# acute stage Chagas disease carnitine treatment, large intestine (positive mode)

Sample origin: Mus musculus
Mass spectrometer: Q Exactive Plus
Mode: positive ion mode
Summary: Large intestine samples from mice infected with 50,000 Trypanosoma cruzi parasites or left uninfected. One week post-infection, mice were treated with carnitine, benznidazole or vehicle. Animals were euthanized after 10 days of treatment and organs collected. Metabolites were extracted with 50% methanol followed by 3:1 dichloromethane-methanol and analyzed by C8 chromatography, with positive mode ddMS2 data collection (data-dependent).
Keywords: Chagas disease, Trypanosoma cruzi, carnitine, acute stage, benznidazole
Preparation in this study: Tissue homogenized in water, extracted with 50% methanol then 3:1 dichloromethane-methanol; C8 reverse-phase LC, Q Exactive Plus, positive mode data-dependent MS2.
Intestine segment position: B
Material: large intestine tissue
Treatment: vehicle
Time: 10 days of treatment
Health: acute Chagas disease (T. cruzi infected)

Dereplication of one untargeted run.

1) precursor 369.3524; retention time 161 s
strong (>30%): 67.055 [C5H7+] 81.070 [C6H9+] 93.070 [C7H9+] 95.086 [C7H11+] 105.070 [C8H9+] 109.101 [C8H13+] 135.117 [C10H15+] 147.117 [C11H15+] 161.132 [C12H17+] 369.351 [C27H45+ (precursor)]
medium (5-30%): 55.055 [C4H7+] 69.070 [C5H9+] 79.055 [C6H7+] 83.086 [C6H11+] 107.086 [C8H11+] 119.086 [C9H11+] 121.101 [C9H13+] 133.101 [C10H13+]
The ion is best explained as C27H45+.

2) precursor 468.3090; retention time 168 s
strong (>30%): 184.073 [C5H15NO4P+]
medium (5-30%): 60.081 [C3H10N+] 86.097 [C5H12N+] 104.107 [C5H14NO+] 125.000 [C2H6O4P+] 185.077
weak (<5%): 468.308 [C22H47NO7P+ (precursor)]
Level 3: LPC 14:0 | C22H46NO7P | [M+H]+.

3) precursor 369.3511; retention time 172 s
strong (>30%): 81.070 [C6H9+] 95.086 [C7H11+] 109.101 [C8H13+] 135.117 [C10H15+] 147.117 [C11H15+] 161.132 [C12H17+] 369.351 [C27H45+ (precursor)]
medium (5-30%): 57.071 [C4H9+] 67.055 [C5H7+] 69.070 [C5H9+] 83.086 [C6H11+] 93.070 [C7H9+] 105.070 [C8H9+] 107.086 [C8H11+] 119.086 [C9H11+] 121.101 [C9H13+] 133.101 [C10H13+] 175.148 [C13H19+]
Composition C27H45+; not identified further. Class: Steroids and steroid derivatives.

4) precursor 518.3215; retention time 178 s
strong (>30%): 104.107 [C5H14NO+]
medium (5-30%): 60.081 [C3H10N+] 86.097 [C5H12N+] 125.000 146.982 [C2H5NaO4P+] 184.073 313.273 [C19H37O3+] 459.247 [C21H41NaO7P+ loss of C3H9N] 460.251 518.321 [C24H50NNaO7P+ (precursor)]
C24H50NO7P, seen as [M+Na]+: LPC 16:0. The spectrum gives chain length, not branching or attachment site. Class: lysophosphatidylcholine.

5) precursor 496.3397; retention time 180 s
strong (>30%): 86.097 [C5H12N+] 104.107 [C5H14NO+] 184.073 [C5H15NO4P+]
medium (5-30%): 60.081 [C3H10N+] 125.000 [C2H6O4P+] 185.077 478.328 [C24H49NO6P+ loss of H2O] 496.339 [C24H51NO7P+ (precursor)]
weak (<5%): 57.071 [C4H9+] 71.074 105.110
Fragments are those of a lysophosphatidylcholine. Mass fits LPC 16:0, C24H50NO7P, as [M+H]+. The spectrum gives chain length, not branching or attachment site.

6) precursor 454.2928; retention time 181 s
strong (>30%): 313.273 [C19H37O3+]
medium (5-30%): 55.055 [C4H7+] 57.071 [C4H9+] 62.061 [C2H8NO+] 69.070 [C5H9+] 71.086 [C5H11+] 81.070 [C6H9+] 84.081 [C5H10N+] 85.102 [C6H13+] 95.086 [C7H11+] 155.010 [C3H8O5P+] 280.299 281.303 282.278 298.310 [C19H40NO+] 314.276 434.301 452.312
Lipid: LPE 16:0 (C21H44NO7P, [M+H]+).

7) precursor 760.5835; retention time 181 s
strong (>30%): 184.073 [C5H15NO4P+]
medium (5-30%): 60.081 [C3H10N+] 86.097 [C5H12N+] 125.000 [C2H6O4P+] 185.077
[M+H]+ of PC 34:1, C42H82NO8P (rule-based lipid annotation). Only the total of carbons and double bonds is known.

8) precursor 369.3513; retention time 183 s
strong (>30%): 67.055 [C5H7+] 81.070 [C6H9+] 95.086 [C7H11+] 109.101 [C8H13+] 135.117 [C10H15+] 147.117 [C11H15+] 161.132 [C12H17+] 369.351 [C27H45+ (precursor)]
medium (5-30%): 55.055 [C4H7+] 69.070 [C5H9+] 83.086 [C6H11+] 93.070 [C7H9+] 105.070 [C8H9+] 107.086 [C8H11+] 119.086 [C9H11+] 121.101 [C9H13+] 133.101 [C10H13+] 175.148 [C13H19+]
Composition C27H45+; not identified further. Class: Steroids and steroid derivatives.

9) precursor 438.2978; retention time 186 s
strong (>30%): 84.081 [C5H10N+] 266.284 [C18H36N+] 284.294 [C18H38NO+] 420.286 [C21H43NO5P+ loss of H2O] 438.297 [C21H45NO6P+ (precursor)]
medium (5-30%): 55.055 56.050 57.071 67.055 69.070 71.086 83.086 [C6H11+] 95.086 [C7H11+] 98.984 [H4O4P+] 155.010 [C3H8O5P+] 267.288 285.297 421.289
Tentative: LPE O-16:1 (C21H44NO6P, [M+H]+). Double-bond position and branching are not determined. (ether lysophosphatidylethanolamine)

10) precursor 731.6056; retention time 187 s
strong (>30%): 184.073 [C5H15NO4P+]
medium (5-30%): 60.081 [C3H10N+] 86.097 [C5H12N+] 125.000 [C2H6O4P+]
weak (<5%): 185.077
Fragments are those of a sphingomyelin. Mass fits SM 36:1;O2, C41H83N2O6P, as [M+H]+.

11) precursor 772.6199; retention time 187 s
strong (>30%): 184.073 [C5H15NO4P+]
medium (5-30%): 60.081 [C3H10N+] 86.097 [C5H12N+] 125.000 [C2H6O4P+]
weak (<5%): 185.077
Level 3: PC O-36:2 | C44H86NO7P | [M+H]+. Sum composition; the individual chains are not resolved.

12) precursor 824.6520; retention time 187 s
strong (>30%): 184.073 [C5H15NO4P+]
medium (5-30%): 60.081 [C3H10N+] 86.097 [C5H12N+] 125.000 [C2H6O4P+] 185.077
ether phosphatidylcholine; PC O-40:4; C48H90NO7P; [M+H]+.

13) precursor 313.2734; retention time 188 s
strong (>30%): 57.071 [C4H9+] 313.273 [C19H37O3+ (precursor)]
medium (5-30%): 55.055 [C4H7+] 57.034 [C3H5O+] 67.055 [C5H7+] 69.070 [C5H9+] 71.086 [C5H11+] 81.070 [C6H9+] 83.086 [C6H11+] 85.102 [C6H13+] 91.055 [C7H7+] 95.086 [C7H11+] 109.101 [C8H13+]
weak (<5%): 58.074 76.040 97.102 [C7H13+] 123.117 [C9H15+] 149.023
Composition C19H37O3+; not identified further. Class: Glycerolipids. May be an in-source fragment.

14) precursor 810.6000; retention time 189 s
strong (>30%): 86.097 [C5H12N+] 184.073 [C5H15NO4P+]
medium (5-30%): 60.081 [C3H10N+] 125.000 [C2H6O4P+]
[M+H]+ of PC 38:4, C46H84NO8P (rule-based lipid annotation).

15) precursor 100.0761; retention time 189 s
strong (>30%): 100.076 [C5H10NO+ (precursor)]
medium (5-30%): 55.055 [C4H7+ loss of CH3NO] 56.050 [C3H6N+ loss of C2H4O] 59.061 60.045 [C2H6NO+ loss of C3H4] 85.029
weak (<5%): 57.034 [C3H5O+ loss of C2H5N] 57.071 [C4H9+ loss of HNCO] 58.066 [C3H8N+ loss of C2H2O] 70.066 [C4H8N+ loss of CH2O] 72.045 [C3H6NO+ loss of C2H4] 72.081 [C4H10N+ loss of CO] 74.061 [C3H8NO+ loss of C2H2] 82.066 [C5H8N+ loss of H2O] 83.013 83.050 [C5H7O+ loss of NH3] 98.060 98.072
Composition C5H10NO+; not identified further.

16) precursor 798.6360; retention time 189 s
strong (>30%): 184.073 [C5H15NO4P+]
medium (5-30%): 60.081 [C3H10N+] 86.097 [C5H12N+] 125.000 [C2H6O4P+] 185.077
Lipid: PC O-38:3 (C46H88NO7P, [M+H]+). Only the total of carbons and double bonds is known.

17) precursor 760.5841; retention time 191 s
strong (>30%): 184.073 [C5H15NO4P+]
medium (5-30%): 60.081 [C3H10N+] 86.097 [C5H12N+] 125.000 [C2H6O4P+] 185.077
Lipid: PC 34:1 (C42H82NO8P, [M+H]+).

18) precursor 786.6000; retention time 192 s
strong (>30%): 86.097 [C5H12N+] 184.073 [C5H15NO4P+]
medium (5-30%): 60.081 [C3H10N+] 125.000 [C2H6O4P+]
phosphatidylcholine; PC 36:2; C44H84NO8P; [M+H]+.

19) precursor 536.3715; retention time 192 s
strong (>30%): 86.097 [C5H12N+] 104.107 [C5H14NO+] 184.073 [C5H15NO4P+] 395.351 [C25H47O3+]
medium (5-30%): 55.055 [C4H7+] 57.071 [C4H9+] 60.081 [C3H10N+] 62.061 [C2H8NO+] 67.055 [C5H7+] 69.070 [C5H9+] 81.070 [C6H9+] 83.086 [C6H11+] 95.086 [C7H11+] 98.984 [H4O4P+] 125.000 [C2H6O4P+] 155.010 [C3H8O5P+] 363.289 396.354
Composition C27H55NO7P+; not identified further. Class: Glycerophospholipids.

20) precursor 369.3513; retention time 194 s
strong (>30%): 81.070 [C6H9+] 95.086 [C7H11+] 109.101 [C8H13+] 135.117 [C10H15+] 147.117 [C11H15+] 161.132 [C12H17+] 369.351 [C27H45+ (precursor)]
medium (5-30%): 57.071 [C4H9+] 67.055 [C5H7+] 69.070 [C5H9+] 83.086 [C6H11+] 91.054 [C7H7+] 93.070 [C7H9+] 105.070 [C8H9+] 107.086 [C8H11+] 119.086 [C9H11+] 121.101 [C9H13+] 133.101 [C10H13+]
Composition C27H45+; not identified further. Class: Steroids and steroid derivatives.

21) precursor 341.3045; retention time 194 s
strong (>30%): 57.071 [C4H9+] 341.304 [C21H41O3+ (precursor)]
medium (5-30%): 55.055 [C4H7+] 57.034 [C3H5O+] 67.055 [C5H7+] 69.070 [C5H9+] 71.086 [C5H11+] 81.070 [C6H9+] 83.086 [C6H11+] 85.102 [C6H13+] 95.086 [C7H11+] 109.101 [C8H13+]
weak (<5%): 86.097 97.102 [C7H13+] 123.117 [C9H15+] 184.073 264.269
Composition C21H41O3+; not identified further. Class: Glycerolipids. May be an in-source fragment.

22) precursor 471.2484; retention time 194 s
strong (>30%): 471.248 [C22H41NaO7P+ (precursor)]
medium (5-30%): 55.055 [C4H7+] 67.055 [C5H7+] 69.070 [C5H9+] 81.070 [C6H9+] 95.086 [C7H11+] 98.984 134.982 [CH5NaO4P+] 155.010 337.273
weak (<5%): 57.034 [C3H5O+] 79.055 [C6H7+] 83.086 [C6H11+] 91.055 [C7H7+] 93.070 [C7H9+] 109.101 [C8H13+] 137.000 209.018 [C4H11NaO6P+]
Likely formula C22H41O7P ([M+Na]+, ion C22H41NaO7P+). Class: Glycerophospholipids.
Chance of each structure for C22H41O7P [M+Na]+: CCCCCC=CCC=CCCCCCCCC(=O)OCC(O)COP(=O)(O)OC: 0.43 | CCCCCC=CCC=CCCCCCCCC(=O)OC(CO)COP(=O)(O)OC (in silico): 0.05 | something else: 0.52

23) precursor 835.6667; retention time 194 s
strong (>30%): 86.097 [C5H12N+] 184.073
medium (5-30%): 60.081 [C3H10N+] 67.055 [C5H7+] 71.074 81.070 [C6H9+] 95.086 [C7H11+] 125.000 146.982 [C2H5NaO4P+] 185.077 361.273 776.596 [C44H84NNaO6P+ loss of C3H9N]
weak (<5%): 79.055 [C6H7+] 98.984 651.525 [C38H72N2O4P+] 652.609 777.572 835.671 [C47H93N2NaO6P+ (precursor)]
Composition C47H93N2NaO6P+; not identified further. Class: Sphingolipids.

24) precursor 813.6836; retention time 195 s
strong (>30%): 184.073 [C5H15NO4P+]
medium (5-30%): 60.081 [C3H10N+] 86.097 [C5H12N+] 125.000 [C2H6O4P+]
weak (<5%): 185.077
sphingomyelin; SM 42:2;O2; C47H93N2O6P; [M+H]+.

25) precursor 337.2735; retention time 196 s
strong (>30%): 67.055 [C5H7+] 69.070 [C5H9+] 81.070 [C6H9+] 95.086 [C7H11+] 337.273 [C21H37O3+ (precursor)]
medium (5-30%): 55.055 [C4H7+] 57.034 [C3H5O+] 57.071 [C4H9+] 79.055 [C6H7+] 83.086 [C6H11+] 91.055 [C7H7+] 93.070 [C7H9+] 97.102 [C7H13+] 107.086 [C8H11+] 109.101 [C8H13+] 119.086 [C9H11+] 121.101 [C9H13+] 123.117 [C9H15+]
Composition C21H37O3+; not identified further.

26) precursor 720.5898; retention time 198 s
strong (>30%): 184.073 [C5H15NO4P+]
medium (5-30%): 60.081 [C3H10N+] 86.097 [C5H12N+] 125.000 [C2H6O4P+] 185.077
ether phosphatidylcholine; PC O-32:0; C40H82NO7P; [M+H]+.

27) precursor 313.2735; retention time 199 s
strong (>30%): 57.071 [C4H9+] 313.273 [C19H37O3+ (precursor)]
medium (5-30%): 55.055 [C4H7+] 57.034 [C3H5O+] 67.055 [C5H7+] 69.070 [C5H9+] 71.086 [C5H11+] 81.070 [C6H9+] 83.086 [C6H11+] 85.102 [C6H13+] 95.086 [C7H11+] 109.101 [C8H13+]
weak (<5%): 91.055 [C7H7+] 97.102 [C7H13+] 239.237 [C16H31O+ loss of C3H6O2]
Composition C19H37O3+; not identified further. Class: Glycerolipids. May be an in-source fragment.

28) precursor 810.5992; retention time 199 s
strong (>30%): 86.097 [C5H12N+] 184.073 [C5H15NO4P+]
medium (5-30%): 60.081 [C3H10N+] 125.000 [C2H6O4P+] 146.982
weak (<5%): 71.073
Likely formula C46H84NO8P ([M+H]+, ion C46H85NO8P+). Class: Glycerophospholipids.

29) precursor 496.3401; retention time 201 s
strong (>30%): 86.097 [C5H12N+] 104.107 [C5H14NO+] 184.073 [C5H15NO4P+]
medium (5-30%): 60.081 [C3H10N+] 125.000 [C2H6O4P+] 185.077 478.328 [C24H49NO6P+ loss of H2O] 496.339 [C24H51NO7P+ (precursor)]
weak (<5%): 57.071 [C4H9+] 71.073 98.984 [H4O4P+] 105.110
[M+H]+ of LPC 16:0, C24H50NO7P (rule-based lipid annotation).
